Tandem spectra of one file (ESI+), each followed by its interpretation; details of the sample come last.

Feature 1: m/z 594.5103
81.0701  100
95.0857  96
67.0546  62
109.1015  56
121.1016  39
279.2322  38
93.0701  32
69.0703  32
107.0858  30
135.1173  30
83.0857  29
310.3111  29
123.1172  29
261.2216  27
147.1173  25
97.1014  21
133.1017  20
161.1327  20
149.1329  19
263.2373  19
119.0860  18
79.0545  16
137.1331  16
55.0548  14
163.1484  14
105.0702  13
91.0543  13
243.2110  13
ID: Tentative composition C36H68NO5+. RT 6.4 min.

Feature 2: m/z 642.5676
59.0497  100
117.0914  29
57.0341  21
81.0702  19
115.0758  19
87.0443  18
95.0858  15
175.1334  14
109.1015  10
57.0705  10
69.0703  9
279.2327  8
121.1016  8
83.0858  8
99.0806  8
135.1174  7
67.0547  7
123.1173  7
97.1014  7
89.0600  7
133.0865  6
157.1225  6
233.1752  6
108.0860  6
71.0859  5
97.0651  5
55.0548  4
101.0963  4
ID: Tentative composition C38H76NO6+. Another ion of the same compound would help confirm this. RT 6.4 min.

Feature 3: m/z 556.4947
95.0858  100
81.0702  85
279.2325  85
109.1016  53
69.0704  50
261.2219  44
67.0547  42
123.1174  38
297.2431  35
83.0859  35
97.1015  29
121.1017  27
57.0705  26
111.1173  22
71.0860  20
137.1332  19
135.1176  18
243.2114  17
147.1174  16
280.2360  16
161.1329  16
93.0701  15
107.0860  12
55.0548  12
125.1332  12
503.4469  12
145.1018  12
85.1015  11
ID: Ion C33H66NO5+, likely [M+NH4]+ of C33H62O5; structure open. RT 6.5 min.

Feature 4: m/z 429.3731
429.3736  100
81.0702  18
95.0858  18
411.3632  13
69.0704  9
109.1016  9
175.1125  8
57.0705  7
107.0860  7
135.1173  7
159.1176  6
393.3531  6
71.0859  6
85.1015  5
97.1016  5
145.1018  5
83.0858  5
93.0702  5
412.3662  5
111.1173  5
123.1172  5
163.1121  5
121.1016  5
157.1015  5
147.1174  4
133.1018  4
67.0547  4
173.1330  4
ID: Level 3: related to the [M+H-H2O]+ ion of cholestan-6-oxo-3,5-diol (LMST01010126), CC(C)CCCC(C)C1CCC2C3CC(=O)C4(O)CC(O)CCC4(C)C3CCC12C, with +C2H4 (+28.0313 Da). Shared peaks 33, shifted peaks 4. That gives C29H49O2+. The link is tentative. RT 6.3 min.

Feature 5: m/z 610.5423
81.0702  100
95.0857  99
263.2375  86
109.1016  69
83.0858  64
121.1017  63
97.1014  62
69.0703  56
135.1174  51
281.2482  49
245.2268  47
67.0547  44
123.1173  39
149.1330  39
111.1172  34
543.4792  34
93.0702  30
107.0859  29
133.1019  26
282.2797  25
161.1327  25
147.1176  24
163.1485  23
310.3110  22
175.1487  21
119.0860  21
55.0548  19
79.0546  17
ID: Ion formula C37H72NO5+; adduct and structure open. Another ion of the same compound would help confirm this. RT 6.3 min.

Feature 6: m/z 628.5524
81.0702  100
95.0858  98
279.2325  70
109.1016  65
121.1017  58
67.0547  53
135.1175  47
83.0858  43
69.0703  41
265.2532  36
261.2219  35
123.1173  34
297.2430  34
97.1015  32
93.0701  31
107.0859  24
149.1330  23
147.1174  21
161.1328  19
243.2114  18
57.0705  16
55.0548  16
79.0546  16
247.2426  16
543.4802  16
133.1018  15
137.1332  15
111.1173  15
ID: Ion C37H74NO6+, likely [M+NH4]+ of C37H70O6; structure open. Class: Fatty Acyls. RT 6.4 min.

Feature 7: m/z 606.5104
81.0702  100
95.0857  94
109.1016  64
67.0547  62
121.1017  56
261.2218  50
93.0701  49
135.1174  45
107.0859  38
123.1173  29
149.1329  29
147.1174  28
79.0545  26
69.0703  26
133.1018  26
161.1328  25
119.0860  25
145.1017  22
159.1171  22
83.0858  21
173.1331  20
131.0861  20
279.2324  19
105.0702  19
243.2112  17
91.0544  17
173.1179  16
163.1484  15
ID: Peaks explained: 95.0857 C7H11+, 81.0702 C6H9+. Ion C37H68NO5+, likely [M+NH4]+ of C37H64O5; structure open. RT 6.6 min.

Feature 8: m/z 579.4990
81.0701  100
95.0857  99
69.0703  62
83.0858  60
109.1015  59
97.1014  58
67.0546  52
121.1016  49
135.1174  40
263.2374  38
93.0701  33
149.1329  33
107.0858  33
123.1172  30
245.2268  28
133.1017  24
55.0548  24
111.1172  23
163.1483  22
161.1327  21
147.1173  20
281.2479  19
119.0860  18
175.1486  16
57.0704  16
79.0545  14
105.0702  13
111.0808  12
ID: Assigned ions: 95.0857 C7H11+, 83.0858 C6H11+, 81.0701 C6H9+, 69.0703 C5H9+. Precursor ion composition C36H67O5+; no structure assigned. RT 6.3 min.

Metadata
Organism: Mus musculus
MS platform: Q-Exactive
Material: feces
Title: assorted dataset
